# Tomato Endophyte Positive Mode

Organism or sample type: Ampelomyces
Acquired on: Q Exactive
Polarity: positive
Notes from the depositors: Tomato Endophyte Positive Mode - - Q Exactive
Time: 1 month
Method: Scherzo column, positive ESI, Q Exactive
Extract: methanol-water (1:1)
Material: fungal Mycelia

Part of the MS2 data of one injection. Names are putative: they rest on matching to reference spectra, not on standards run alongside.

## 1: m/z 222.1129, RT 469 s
+++, 40-100%: 222.1125 [precursor]	119.0492 [C8H7O+ (loss of C4H9NO2)]	178.1227 [C11H16NO+ (loss of CO2)] | ++, 10-40%: 91.0542 [C7H7+ (loss of C5H9NO3)]	135.0440 [C8H7O2+ (loss of C4H9NO)]	163.0390 [C9H7O3+ (loss of C3H9N)]	118.0412 [C8H6O+•] | +, 0-10%: 176.1071 [C11H14NO+ (loss of CH2O2)]	107.0491 [C7H7O+ (loss of C5H9NO2)]	86.0601 [C4H8NO+ (loss of C8H8O2)]
Call: Ion formula C12H16NO3+; adduct and structure open. (p = 1.00)

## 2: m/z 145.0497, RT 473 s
+++, 40-100%: 99.0441 [C5H7O2+ (loss of CH2O2)]	121.9661	122.0192 | ++, 10-40%: 71.0494 [C4H7O+ (loss of C2H2O3)]	97.0284 [C5H5O2+ (loss of CH4O2)]	127.0390 [C6H7O3+ (loss of H2O)]	97.0077	145.0495 [precursor]	81.0336 [C5H5O+ (loss of CH2O2 + H2O)] | +, 0-10%: 85.0284 [C4H5O2+ (loss of C2H4O2)]
Call: Ion formula C6H9O4+; adduct and structure open. (p = 1.00)

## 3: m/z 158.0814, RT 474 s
+++, 40-100%: 112.0757 [C6H10NO+ (loss of CH2O2)]	158.0813 [precursor]	84.0445 [C4H6NO+ (loss of C3H6O2)] | +, 0-10%: 125.0025	97.0076	130.0863 [C6H12NO2+ (loss of CO)]
Call: Ion formula C7H12NO3+; adduct and structure open. (p = 1.00).
Ranked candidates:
2-(ethylamino)pentanedioic acid, CCNC(CCC(=O)O)C(=O)O as [M+H-H2O]+: 0.10
1-ethyl-5-oxopyrrolidine-2-carboxylic acid, CCN1C(=O)CCC1C(=O)O as [M+H]+: 0.06
other: 0.84

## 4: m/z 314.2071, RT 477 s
+++, 40-100%: 70.0654 [C4H8N+]	243.1703 [C12H23N2O3+ (loss of C3H5NO)] | ++, 10-40%: 182.0531	141.1022 [C7H13N2O+ (loss of C8H15NO3)]	86.0965 [C5H12N+]	169.0973 [C8H13N2O2+ (loss of C7H15NO2)]	202.1075 [C9H16NO4+ (loss of C6H12N2)]	123.1168 [C9H15+ (loss of C6H13N3O4)]	84.0809 [C5H10N+]	181.0490
Call: C15H28N3O4+; most likely C15H27N3O4 as [M+H]+. No structure assigned. (p = 0.95).
Ranked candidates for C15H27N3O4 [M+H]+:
CCC(C)C(NC(=O)C1CCCN1C(=O)C(C)N)C(=O)OC (in silico): 0.10
COC(=O)C(CC(C)C)NC(=O)C1CCCN1C(=O)C(C)N (in silico): 0.03
other: 0.87

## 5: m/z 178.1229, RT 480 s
+++, 40-100%: 178.1227 [precursor]	119.0492 [C8H7O+ (loss of C3H9N)]	91.0542 [C7H7+ (loss of C4H9NO)] | ++, 10-40%: 150.0551 | +, 0-10%: 172.9536	151.0390
Call: Ion formula C11H16NO+; adduct and structure open. (p = 1.00).
Ranked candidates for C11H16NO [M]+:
[(E)-2-(4-hydroxyphenyl)ethenyl]-trimethylazanium, C[N+](C)(C)C=Cc1ccc(O)cc1: 0.12
trimethyl(phenacyl)azanium, C[N+](C)(C)CC(=O)c1ccccc1: 0.10
trimethyl-(4-methylbenzoyl)azanium, Cc1ccc(C(=O)[N+](C)(C)C)cc1: 0.06
(2-formylphenyl)methyl-trimethylazanium, C[N+](C)(C)Cc1ccccc1C=O: 0.05
other: 0.67

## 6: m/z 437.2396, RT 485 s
+++, 40-100%: 72.0810 [C4H10N+]	136.0757 [C8H10NO+] | ++, 10-40%: 221.0921 [C11H13N2O3+]	217.1548 [C10H21N2O3+]	129.1022 [C6H13N2O+]	320.1602 [C16H22N3O4+ (loss of C5H11NO2)] | +, 0-10%: 157.0972 [C7H13N2O2+]	148.0756 [C9H10NO+]	193.0971 [C10H13N2O2+]	275.1386 [C15H19N2O3+ (loss of C6H14N2O3)]
Call: C21H33N4O6+; most likely C21H32N4O6 as [M+H]+. No structure assigned. Class: Polypeptides. (p = 1.00).
Ranked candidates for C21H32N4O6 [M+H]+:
CC(C)C(NC(=O)C(NC(=O)CNC(=O)C(N)Cc1ccc(O)cc1)C(C)C)C(=O)O (in silico): 0.12
other: 0.88

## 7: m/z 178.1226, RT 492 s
+++, 40-100%: 178.1226 [precursor]	119.0491 [C8H7O+ (loss of C3H9N)]	91.0542 [C7H7+ (loss of C4H9NO)] | ++, 10-40%: 136.0757 [C8H10NO+ (loss of C3H6)]	150.0550 | +, 0-10%: 151.0390	172.9538	95.0491 [C6H7O+ (loss of C5H9N)]
Call: Ion formula C11H16NO+; adduct and structure open. (p = 1.00)

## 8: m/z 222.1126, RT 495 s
+++, 40-100%: 222.1125 [precursor]	119.0492 [C8H7O+ (loss of C4H9NO2)]	178.1227 [C11H16NO+ (loss of CO2)] | ++, 10-40%: 91.0543 [C7H7+ (loss of C5H9NO3)]	135.0441 [C8H7O2+ (loss of C4H9NO)]	163.0391 [C9H7O3+ (loss of C3H9N)]	194.0812 [C10H12NO3+ (loss of C2H4)]	118.0414 [C8H6O+•] | +, 0-10%: 107.0493 [C7H7O+ (loss of C5H9NO2)]	176.1436
Call: Ion formula C12H16NO3+; adduct and structure open. (p = 1.00)

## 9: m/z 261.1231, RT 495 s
+++, 40-100%: 120.0807 [C8H10N+ (loss of C6H7NO3)]	261.1230 [precursor] | ++, 10-40%: 86.0601 [C4H8NO+ (loss of C10H9NO2)]	215.1181 [C13H15N2O+ (loss of CH2O2)]	187.1229 [C12H15N2+ (loss of C2H2O3)]	197.0459	243.0511 | +, 0-10%: 233.1283	170.0965 [C12H12N+ (loss of C2H5NO3)]	169.0510
Call: Formula C14H16N2O3, ion [M+H]+. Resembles cyclo(-L-Phe-D-6-Hyp) (O=C1C(Cc2ccccc2)NC(=O)C2(O)CCCN12) but not peak for peak; possibly an isomer.

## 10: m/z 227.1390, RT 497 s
+++, 40-100%: 227.1394 [precursor]	86.0965 [C5H12N+ (loss of C6H7NO3)] | ++, 10-40%: 86.0601 [C4H8NO+ (loss of C7H11NO2)]	114.0550 [C5H8NO2+ (loss of C6H11NO)]	167.0815 [C8H11N2O2+ (loss of C3H8O)]	123.0804 [C8H11O+ (loss of C3H8N2O2)] | +, 0-10%: 199.1441 [C10H19N2O2+ (loss of CO)]	136.1122 [C9H14N+ (loss of C2H5NO3)]	70.0654 [C4H8N+ (loss of C7H11NO3)]	114.0912 [C6H12NO+ (loss of C5H7NO2)]
Call: C11H19N2O3+; most likely C11H18N2O3 as [M+H]+. No structure assigned. (p = 0.97).
Ranked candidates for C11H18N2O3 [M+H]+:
CC(C)CC1NC(=O)C2C(O)CCN2C1=O: 0.26
cyclo(L-Leu-L-4-Hyp), CC(C)CC1NC(=O)C2CC(O)CN2C1=O: 0.15
CCC(C)C1NC(=O)C2CC(O)CN2C1=O: 0.06
CCC(C)C1NC(=O)C2C(O)CCN2C1=O: 0.05
CC(C)CC1N=C(O)C2CCC(O)N2C1=O: 0.05
other: 0.43

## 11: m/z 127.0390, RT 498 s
+++, 40-100%: 127.0391 [precursor] | ++, 10-40%: 99.0441 [C5H7O2+ (loss of CO)]	109.0285 [C6H5O2+ (loss of H2O)]	98.9842	81.0337 [C5H5O+ (loss of CH2O2)]	71.0494 [C4H7O+ (loss of C2O2)] | +, 0-10%: 81.0701	109.0648	110.0239	116.9719
Call: Ion formula C6H7O3+; adduct and structure open. (p = 1.00)

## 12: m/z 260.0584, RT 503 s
+++, 40-100%: 260.0585 [precursor] | ++, 10-40%: 196.0427 [C9H10NO2S+ (loss of CH2O2 + H2O)]	242.0482 [C10H12NO4S+ (loss of H2O)]	168.0479 [C8H10NOS+ (loss of C2H4O4)]	170.0271 [C7H8NO2S+ (loss of C3H6O3)]	224.0379 [C10H10NO3S+ (loss of 2 H2O)]	214.0534 [C9H12NO3S+ (loss of CH2O2)]	86.0965 | +, 0-10%: 178.0322 [C9H8NOS+ (loss of CH6O4)]	142.0321 [C6H8NOS+ (loss of C4H6O4)]
Call: Ion formula C10H14NO5S+; adduct and structure open. (p = 0.92)

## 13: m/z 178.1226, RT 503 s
+++, 40-100%: 178.1226 [precursor]	119.0491 [C8H7O+ (loss of C3H9N)]	91.0542 [C7H7+ (loss of C4H9NO)] | ++, 10-40%: 136.0757 [C8H10NO+ (loss of C3H6)]	160.0757 | +, 0-10%: 150.0548	132.0807 [C9H10N+ (loss of C2H6O)]	172.9533	132.0442
Call: Ion formula C11H16NO+; adduct and structure open. (p = 1.00).
Ranked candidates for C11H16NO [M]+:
trimethyl(phenacyl)azanium, C[N+](C)(C)CC(=O)c1ccccc1: 0.52
other: 0.48

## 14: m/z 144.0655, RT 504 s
+++, 40-100%: 98.0601 [C5H8NO+ (loss of CH2O2)]	144.0655 [precursor] | ++, 10-40%: 121.9661	84.9598 | +, 0-10%: 116.9719	122.0192	120.9807	99.0440 [C5H7O2+ (loss of CH3NO)]	102.9702	70.0654 [C4H8N+ (loss of C2H2O3)]
Call: Ion formula C6H10NO3+; adduct and structure open. Possibly formed in the source. (p = 1.00)

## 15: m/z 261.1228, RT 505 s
+++, 40-100%: 120.0808 [C8H10N+ (loss of C6H7NO3)]	261.1231 [precursor] | ++, 10-40%: 86.0601	114.0550 [C5H8NO2+ (loss of C9H9NO)] | +, 0-10%: 170.0686	233.1283 [C13H17N2O2+ (loss of CO)]
Call: Formula C14H16N2O3, ion [M+H]+. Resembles cyclo(Phe-4-Hyp) (O=C1NC(Cc2ccccc2)C(=O)N2CC(O)CC12) but not peak for peak; possibly an isomer. The spectrum does not separate it from cyclo(-L-Phe-D-6-Hyp) (O=C1C(Cc2ccccc2)NC(=O)C2(O)CCCN12).

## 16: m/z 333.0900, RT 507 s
+++, 40-100%: 333.0895 [precursor]	87.0263 [C4H7S+]	259.0708 [C13H11N2O4+ (loss of C3H6S)]	173.0709 [C10H9N2O+ (loss of C6H8O3S)]	201.0658 [C11H9N2O2+ (loss of C5H8O2S)]	146.0603 [C9H8NO+ (loss of C7H9NO3S)]	91.0542 [C7H7+]	118.0652 [C8H8N+]	213.0657 [C12H9N2O2+ (loss of C4H8O2S)] | ++, 10-40%: 70.0655 [C4H8N+]
Call: Ion formula probably C16H17N2O4S+. (p = 0.69)

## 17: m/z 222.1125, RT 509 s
+++, 40-100%: 222.1124 [precursor]	119.0491 [C8H7O+ (loss of C4H9NO2)]	178.1226 [C11H16NO+ (loss of CO2)]	91.0542 [C7H7+ (loss of C5H9NO3)] | ++, 10-40%: 135.0440 [C8H7O2+ (loss of C4H9NO)]	163.0389 [C9H7O3+ (loss of C3H9N)]	152.0567	172.9524	118.0413 [C8H6O+•] | +, 0-10%: 119.0855 [C9H11+ (loss of C3H5NO3)]
Call: Ion formula C12H16NO3+; adduct and structure open. (p = 1.00)

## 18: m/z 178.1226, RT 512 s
+++, 40-100%: 178.1227 [precursor]	119.0492 [C8H7O+ (loss of C3H9N)]	160.0758	91.0542 [C7H7+ (loss of C4H9NO)] | ++, 10-40%: 132.0808 [C9H10N+ (loss of C2H6O)] | +, 0-10%: 150.0550	132.0444	172.9532	136.0757 [C8H10NO+ (loss of C3H6)]
Call: Ion formula C11H16NO+; adduct and structure open. (p = 0.99).
Ranked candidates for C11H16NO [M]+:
trimethyl(phenacyl)azanium, C[N+](C)(C)CC(=O)c1ccccc1: 0.19
[(E)-2-(4-hydroxyphenyl)ethenyl]-trimethylazanium, C[N+](C)(C)C=Cc1ccc(O)cc1: 0.06
trimethyl-(4-methylbenzoyl)azanium, Cc1ccc(C(=O)[N+](C)(C)C)cc1: 0.06
(2-formylphenyl)methyl-trimethylazanium, C[N+](C)(C)Cc1ccccc1C=O: 0.04
other: 0.65

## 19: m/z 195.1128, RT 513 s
+++, 40-100%: 149.1074 [C9H13N2+ (loss of CH2O2)] | ++, 10-40%: 177.1023 [C10H13N2O+ (loss of H2O)]	195.1120 [precursor]	123.0916 [C7H11N2+ (loss of C3H4O2)] | +, 0-10%: 97.0284 [C5H5O2+ (loss of C5H10N2)]	136.0473	135.0441 [C8H7O2+ (loss of C2H8N2)]
Call: Ion formula C10H15N2O2+; adduct and structure open. (p = 0.99).
Ranked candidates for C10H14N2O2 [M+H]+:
3-ethyl-4-(1H-imidazol-5-ylmethyl)oxolan-2-one, CCC1C(=O)OCC1Cc1cnc[nH]1: 0.11
Laccarin, CC(O)=C1C(O)=NC2C1=NCCC2C: 0.07
3-(4,5,6,7-tetrahydro-1H-benzimidazol-2-yl)propanoic acid, O=C(O)CCc1nc2c([nH]1)CCCC2: 0.04
other: 0.78

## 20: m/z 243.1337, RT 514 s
+++, 40-100%: 86.0965 [C5H12N+ (loss of C6H7NO4)]	84.0445 [C4H6NO+ (loss of C7H13NO3)]	197.1284 [C10H17N2O2+ (loss of CH2O2)] | ++, 10-40%: 132.1019 [C6H14NO2+ (loss of C5H5NO2)]	129.0658 [C5H9N2O2+ (loss of C6H10O2)] | +, 0-10%: 243.1338 [precursor]
Call: C11H19N2O4+; most likely C11H18N2O4 as [M+H]+. No structure assigned. Class: Carboxylic acids and derivatives. (p = 0.84).
Ranked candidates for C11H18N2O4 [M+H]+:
3-(5-butan-2-yl-3,6-dioxopiperazin-2-yl)propanoic acid, CCC(C)C1NC(=O)C(CCC(=O)O)NC1=O: 0.04
PyroglutamylIsoleucine, CCC(C)C(NC(=O)C1CCC(=O)N1)C(=O)O: 0.04
Pyroglutamylleucine, CC(C)CC(NC(=O)C1CCC(=O)N1)C(=O)O: 0.04
other: 0.88

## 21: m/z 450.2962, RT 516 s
+++, 40-100%: 450.2963 [precursor]	110.0714 [C5H8N3+] | ++, 10-40%: 86.0965 [C5H12N+]	404.2907 [C23H38N3O3+ (loss of CH2O2)]	70.0654 [C4H8N+]	156.0767 [C6H10N3O2+] | +, 0-10%: 95.0605 [C5H7N2+]	83.0605 [C4H7N2+]	200.1388 [C9H18N3O2+]	72.0810 [C4H10N+]
Call: Ion formula probably C24H40N3O5+. (p = 0.58)

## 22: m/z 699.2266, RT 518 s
+++, 40-100%: 106.0651 [C7H8N+]	70.0654 [C4H8N+] | ++, 10-40%: 86.0965 [C5H12N+]	120.0807 [C8H10N+]	350.1169	160.0428 [C6H10NO2S+] | +, 0-10%: 110.0713 [C5H8N3+]	333.0900	163.0866 [C9H11N2O+]	201.0658
Call: Ion formula C32H39N6O8S2+; adduct and structure open. (p = 1.00).
Ranked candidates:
CC1(C)SC(C(NC(=O)C(N)c2ccccc2)C(=O)NC(C(=O)NC2C(=O)N3C2SC(C)(C)C3C(=O)O)c2ccccc2)NC1C(=O)O as [M+H]+: 0.30
Ampicillin, CC1(C)SC2C(NC(=O)C(N)c3ccccc3)C(=O)N2C1C(=O)O as [2M+H]+: 0.28
other: 0.42

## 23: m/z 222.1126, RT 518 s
+++, 40-100%: 222.1125 [precursor]	119.0492 [C8H7O+ (loss of C4H9NO2)]	178.1226 [C11H16NO+ (loss of CO2)]	91.0542 [C7H7+ (loss of C5H9NO3)] | ++, 10-40%: 135.0440 [C8H7O2+ (loss of C4H9NO)]	163.0390 [C9H7O3+ (loss of C3H9N)]	118.0413 [C8H6O+•] | +, 0-10%: 138.0551 [C7H8NO2+ (loss of C5H8O)]	107.0490 [C7H7O+ (loss of C5H9NO2)]
Call: Ion formula C12H16NO3+; adduct and structure open. (p = 1.00)

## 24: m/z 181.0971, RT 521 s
+++, 40-100%: 181.0972 [precursor]	135.0916 [C8H11N2+ (loss of CH2O2)] | ++, 10-40%: 163.0866 [C9H11N2O+ (loss of H2O)]	136.0994 [C8H12N2+•] | +, 0-10%: 122.0838	137.1071 [C8H13N2+ (loss of CO2)]
Call: Ion formula C9H13N2O2+; adduct and structure open. (p = 1.00)

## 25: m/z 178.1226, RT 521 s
+++, 40-100%: 178.1226 [precursor]	119.0492 [C8H7O+ (loss of C3H9N)]	91.0542 [C7H7+ (loss of C4H9NO)] | +, 0-10%: 150.0549	172.9529
Call: Ion formula C11H16NO+; adduct and structure open. (p = 1.00).
Ranked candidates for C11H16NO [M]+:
[(E)-2-(4-hydroxyphenyl)ethenyl]-trimethylazanium, C[N+](C)(C)C=Cc1ccc(O)cc1: 0.12
trimethyl(phenacyl)azanium, C[N+](C)(C)CC(=O)c1ccccc1: 0.10
trimethyl-(4-methylbenzoyl)azanium, Cc1ccc(C(=O)[N+](C)(C)C)cc1: 0.06
(2-formylphenyl)methyl-trimethylazanium, C[N+](C)(C)Cc1ccccc1C=O: 0.05
other: 0.67

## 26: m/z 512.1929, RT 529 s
+++, 40-100%: 106.0651 [C7H8N+]	189.0692 | ++, 10-40%: 160.0428 [C6H10NO2S+] | +, 0-10%: 322.1217	143.0637 [C6H11N2S+]	305.0948	145.0794 [C6H13N2S+]	114.0372 [C5H8NS+]	128.0529 [C6H10NS+]	118.0651 [C8H8N+]
Call: C25H30N5O5S+; most likely C25H29N5O5S as [M+H]+. No structure assigned. (p = 0.92)

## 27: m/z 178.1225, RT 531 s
+++, 40-100%: 178.1227 [precursor]	119.0492 [C8H7O+ (loss of C3H9N)]	172.9524	91.0542 [C7H7+ (loss of C4H9NO)] | ++, 10-40%: 154.9417 | +, 0-10%: 150.0551	136.9311
Call: Ion formula C11H16NO+; adduct and structure open. (p = 1.00).
Ranked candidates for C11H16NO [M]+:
(2-formylphenyl)methyl-trimethylazanium, C[N+](C)(C)Cc1ccccc1C=O: 0.25
[(E)-2-(4-hydroxyphenyl)ethenyl]-trimethylazanium, C[N+](C)(C)C=Cc1ccc(O)cc1: 0.06
trimethyl(phenacyl)azanium, C[N+](C)(C)CC(=O)c1ccccc1: 0.05
trimethyl-(4-methylbenzoyl)azanium, Cc1ccc(C(=O)[N+](C)(C)C)cc1: 0.04
other: 0.60

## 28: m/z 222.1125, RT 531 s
+++, 40-100%: 222.1126 [precursor]	119.0492 [C8H7O+ (loss of C4H9NO2)]	176.0707 [C10H10NO2+ (loss of C2H6O)]	178.1227 [C11H16NO+ (loss of CO2)]	130.0652 [C9H8N+ (loss of C3H8O3)]	91.0542 [C7H7+ (loss of C5H9NO3)] | ++, 10-40%: 135.0440 [C8H7O2+ (loss of C4H9NO)]	115.0366	158.0602 [C10H8NO+ (loss of C2H8O2)]	148.0757 [C9H10NO+ (loss of C3H6O2)]
Call: Ion formula C12H16NO3+; adduct and structure open. (p = 1.00)

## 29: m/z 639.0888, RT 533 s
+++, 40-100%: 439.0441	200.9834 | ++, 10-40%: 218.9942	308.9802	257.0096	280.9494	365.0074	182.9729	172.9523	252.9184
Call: No confident match or formula.

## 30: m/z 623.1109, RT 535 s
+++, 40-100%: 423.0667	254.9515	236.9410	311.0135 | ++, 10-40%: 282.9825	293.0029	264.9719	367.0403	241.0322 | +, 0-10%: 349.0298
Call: No annotation.

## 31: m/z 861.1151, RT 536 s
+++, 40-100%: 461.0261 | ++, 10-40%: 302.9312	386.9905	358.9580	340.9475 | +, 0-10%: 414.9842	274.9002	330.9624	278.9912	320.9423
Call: No annotation.

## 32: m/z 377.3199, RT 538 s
+++, 40-100%: 377.3203 [precursor]	83.0857 [C6H11+]	81.0701 [C6H9+]	251.1795 [C19H23+ (loss of C9H18)] | ++, 10-40%: 252.1871 [C19H24+•]	253.1951 [C19H25+ (loss of C9H16)]	183.1170 [C14H15+ (loss of C14H26)]	293.2264 [C22H29+ (loss of C6H12)]	125.1326 [C9H17+]	157.1013 [C12H13+]
Call: Ion formula C28H41+; adduct and structure open. Class: Steroids and steroid derivatives. (p = 0.94).
Ranked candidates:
CC(C)C(C)C=CC(C)C1CCC2C3=CC=C4C=CCCC4(C)C3=CCC21C as [M+H]+: 0.10
1alpha-hydroxyvitamin D2, C=C1C(=CC=C2CCCC3(C)C2CCC3C(C)C=CC(C)C(C)C)CC(O)CC1O as [M+H-2H2O]+: 0.03
other: 0.87

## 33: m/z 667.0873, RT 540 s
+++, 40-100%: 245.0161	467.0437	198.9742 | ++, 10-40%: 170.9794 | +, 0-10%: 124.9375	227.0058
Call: Unassigned.

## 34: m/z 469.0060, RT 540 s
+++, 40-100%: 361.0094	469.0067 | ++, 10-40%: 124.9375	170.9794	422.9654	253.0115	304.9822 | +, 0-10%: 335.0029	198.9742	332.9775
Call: Not annotated.

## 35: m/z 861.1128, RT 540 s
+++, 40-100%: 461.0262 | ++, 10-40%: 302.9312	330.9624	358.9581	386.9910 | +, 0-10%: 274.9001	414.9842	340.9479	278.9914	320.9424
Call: Not annotated.

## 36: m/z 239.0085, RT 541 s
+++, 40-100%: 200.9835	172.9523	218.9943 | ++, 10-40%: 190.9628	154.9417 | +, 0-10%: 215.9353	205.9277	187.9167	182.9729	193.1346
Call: Not annotated.

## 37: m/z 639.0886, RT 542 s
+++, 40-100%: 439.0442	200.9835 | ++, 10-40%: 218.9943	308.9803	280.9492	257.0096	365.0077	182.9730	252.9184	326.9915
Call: Not annotated.

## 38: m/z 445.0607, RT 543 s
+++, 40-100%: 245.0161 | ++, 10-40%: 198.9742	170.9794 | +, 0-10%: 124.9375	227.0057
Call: Not annotated.
